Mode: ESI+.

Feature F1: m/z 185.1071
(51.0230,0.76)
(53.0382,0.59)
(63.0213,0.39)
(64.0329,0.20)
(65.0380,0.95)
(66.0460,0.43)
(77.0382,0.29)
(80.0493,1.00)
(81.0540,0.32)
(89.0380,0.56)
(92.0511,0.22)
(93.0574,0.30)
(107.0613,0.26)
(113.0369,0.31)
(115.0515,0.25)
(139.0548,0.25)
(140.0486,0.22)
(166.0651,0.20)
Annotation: Ion C12H13N2+, likely [M+H]+ of C12H12N2; structure open. (p = 0.98). tR 107 s.
Fragment ions: m/z 51.0230 C4H3+; m/z 53.0382 C4H5+; m/z 63.0213 C5H3+; m/z 65.0380 C5H5+; m/z 77.0382 C6H5+; m/z 80.0493 C5H6N+; m/z 89.0380 C7H5+; m/z 107.0613 C6H7N2+; m/z 113.0369 C9H5+; m/z 139.0548 C11H7+; m/z 140.0486 C10H6N+

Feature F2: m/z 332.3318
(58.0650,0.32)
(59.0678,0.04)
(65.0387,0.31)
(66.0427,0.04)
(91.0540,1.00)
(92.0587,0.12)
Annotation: Benzyl-dimethyl-tetradecylammonium, CCCCCCCCCCCCCC[N+](C)(C)Cc1ccccc1 or a close isomer (C23H42N, [M]+). Class: Benzene and substituted derivatives. (p = 0.94). tR 167 s.
Fragment ions: m/z 58.0650 C3H8N+; m/z 65.0387 C5H5+; m/z 91.0540 C7H7+
Candidates for C23H42N [M]+, with the chance of each: Benzyl-dimethyl-tetradecylammonium, CCCCCCCCCCCCCC[N+](C)(C)Cc1ccccc1, p=0.94; not listed, p=0.06

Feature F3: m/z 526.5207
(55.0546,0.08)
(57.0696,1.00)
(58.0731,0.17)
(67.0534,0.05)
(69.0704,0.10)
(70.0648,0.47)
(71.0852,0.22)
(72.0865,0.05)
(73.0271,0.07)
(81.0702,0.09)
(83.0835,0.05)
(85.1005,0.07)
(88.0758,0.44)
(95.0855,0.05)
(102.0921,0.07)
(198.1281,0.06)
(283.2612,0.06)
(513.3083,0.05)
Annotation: Ion formula C33H68NO3+; adduct and structure open. (p = 0.96). tR 174 s.
Fragment ions: m/z 55.0546 C4H7+; m/z 57.0696 C4H9+; m/z 67.0534 C5H7+; m/z 69.0704 C5H9+; m/z 71.0852 C5H11+; m/z 73.0271 C3H5O2+; m/z 81.0702 C6H9+; m/z 85.1005 C6H13+; m/z 95.0855 C7H11+; m/z 283.2612 C18H35O2+

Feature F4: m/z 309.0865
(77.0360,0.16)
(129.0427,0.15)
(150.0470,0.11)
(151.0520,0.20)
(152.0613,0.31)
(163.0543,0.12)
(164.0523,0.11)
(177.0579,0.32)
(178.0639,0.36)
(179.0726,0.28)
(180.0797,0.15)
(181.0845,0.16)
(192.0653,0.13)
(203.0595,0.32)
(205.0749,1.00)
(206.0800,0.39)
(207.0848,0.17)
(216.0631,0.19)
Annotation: Ion C17H13N2O4+, likely [M+H]+ of C17H12N2O4; structure open. (p = 0.92). tR 94 s.
Fragment ions: m/z 129.0427 C8H5N2+; m/z 163.0543 C13H7+; m/z 178.0639 C13H8N+; m/z 180.0797 C13H10N+; m/z 205.0749 C14H9N2+; m/z 216.0631 C12H10NO3+
Candidates for C17H12N2O4 [M+H]+, with the chance of each: Flazin, O=C(O)c1cc2c([nH]c3ccccc32)c(-c2ccc(CO)o2)n1, p=0.36; O=C(O)C(=Cc1c[nH]c2ncccc12)c1ccc2c(c1)OCO2, p=0.04; not listed, p=0.60

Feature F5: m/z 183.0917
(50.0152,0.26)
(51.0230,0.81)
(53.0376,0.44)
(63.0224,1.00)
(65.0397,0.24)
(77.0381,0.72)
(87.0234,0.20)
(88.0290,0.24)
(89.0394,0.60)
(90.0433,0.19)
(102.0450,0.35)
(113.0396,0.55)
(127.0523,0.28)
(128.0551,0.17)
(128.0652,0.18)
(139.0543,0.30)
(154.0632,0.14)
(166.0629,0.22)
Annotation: Ion C12H11N2+, likely [M+H]+ of C12H10N2; structure open. (p = 0.95). tR 102 s.
Fragment ions: m/z 51.0230 C4H3+; m/z 53.0376 C4H5+; m/z 63.0224 C5H3+; m/z 65.0397 C5H5+; m/z 77.0381 C6H5+; m/z 89.0394 C7H5+; m/z 113.0396 C9H5+; m/z 127.0523 C10H7+; m/z 139.0543 C11H7+; m/z 154.0632 C11H8N+; m/z 166.0629 C12H8N+

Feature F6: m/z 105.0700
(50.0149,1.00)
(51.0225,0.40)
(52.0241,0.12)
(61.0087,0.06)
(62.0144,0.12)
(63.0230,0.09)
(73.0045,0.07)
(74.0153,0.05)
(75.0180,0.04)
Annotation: Ion formula C8H9+; adduct and structure open. (p = 1.00). tR 85 s.
Fragment ions: m/z 51.0225 C4H3+; m/z 63.0230 C5H3+

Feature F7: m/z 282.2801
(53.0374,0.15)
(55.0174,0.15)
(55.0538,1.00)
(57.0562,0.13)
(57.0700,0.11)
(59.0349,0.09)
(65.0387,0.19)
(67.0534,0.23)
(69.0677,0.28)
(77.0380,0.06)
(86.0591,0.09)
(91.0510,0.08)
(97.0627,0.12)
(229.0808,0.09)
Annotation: Ion formula C18H36NO+; adduct and structure open. May be an in-source fragment. (p = 1.00). tR 177 s.
Fragment ions: m/z 53.0374 C4H5+; m/z 55.0174 C3H3O+; m/z 55.0538 C4H7+; m/z 57.0700 C4H9+; m/z 65.0387 C5H5+; m/z 67.0534 C5H7+; m/z 77.0380 C6H5+; m/z 86.0591 C4H8NO+

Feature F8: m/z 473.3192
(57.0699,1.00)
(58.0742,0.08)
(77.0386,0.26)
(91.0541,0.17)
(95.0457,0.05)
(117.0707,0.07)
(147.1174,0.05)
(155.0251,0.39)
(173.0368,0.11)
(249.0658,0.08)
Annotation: Ion formula C29H46O3P+; adduct and structure open. Class: Benzene and substituted derivatives. (p = 0.98). tR 186 s.
Fragment ions: m/z 57.0699 C4H9+; m/z 77.0386 C6H5+; m/z 91.0541 C7H7+; m/z 117.0707 C9H9+; m/z 147.1174 C11H15+; m/z 249.0658 C13H14O3P+

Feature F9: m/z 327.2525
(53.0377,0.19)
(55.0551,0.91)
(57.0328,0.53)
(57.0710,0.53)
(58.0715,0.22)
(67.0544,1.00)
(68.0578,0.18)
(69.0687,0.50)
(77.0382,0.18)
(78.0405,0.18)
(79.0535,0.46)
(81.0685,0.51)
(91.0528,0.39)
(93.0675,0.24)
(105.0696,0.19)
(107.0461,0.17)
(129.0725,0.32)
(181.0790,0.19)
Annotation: Ion formula C19H35O4+; adduct and structure open. (p = 0.98). tR 134 s.
Fragment ions: m/z 53.0377 C4H5+; m/z 55.0551 C4H7+; m/z 57.0328 C3H5O+; m/z 57.0710 C4H9+; m/z 67.0544 C5H7+; m/z 69.0687 C5H9+; m/z 77.0382 C6H5+; m/z 79.0535 C6H7+; m/z 81.0685 C6H9+; m/z 91.0528 C7H7+; m/z 105.0696 C8H9+

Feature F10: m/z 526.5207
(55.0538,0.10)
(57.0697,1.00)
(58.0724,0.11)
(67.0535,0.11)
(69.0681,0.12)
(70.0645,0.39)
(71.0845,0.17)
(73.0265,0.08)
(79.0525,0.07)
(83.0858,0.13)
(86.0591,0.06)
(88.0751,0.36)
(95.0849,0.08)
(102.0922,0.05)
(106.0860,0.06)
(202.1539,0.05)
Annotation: Ion formula C33H68NO3+; adduct and structure open. (p = 0.96). tR 212 s.
Fragment ions: m/z 55.0538 C4H7+; m/z 57.0697 C4H9+; m/z 67.0535 C5H7+; m/z 69.0681 C5H9+; m/z 71.0845 C5H11+; m/z 79.0525 C6H7+; m/z 83.0858 C6H11+; m/z 95.0849 C7H11+

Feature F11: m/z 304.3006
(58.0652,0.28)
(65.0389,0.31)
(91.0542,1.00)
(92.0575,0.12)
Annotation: Benzododecinium, CCCCCCCCCCCC[N+](C)(C)Cc1ccccc1 or a close isomer (C21H38N, [M]+). Class: Benzene and substituted derivatives. (p = 0.90). tR 148 s.
Fragment ions: m/z 58.0652 C3H8N+; m/z 65.0389 C5H5+; m/z 91.0542 C7H7+
Candidates for C21H38N [M]+, with the chance of each: Benzododecinium, CCCCCCCCCCCC[N+](C)(C)Cc1ccccc1, p=0.90; not listed, p=0.10

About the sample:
Sample origin: Antarctic bacteria
Acquired on: Agilent QTOF
Run details: medium: ISP2
Data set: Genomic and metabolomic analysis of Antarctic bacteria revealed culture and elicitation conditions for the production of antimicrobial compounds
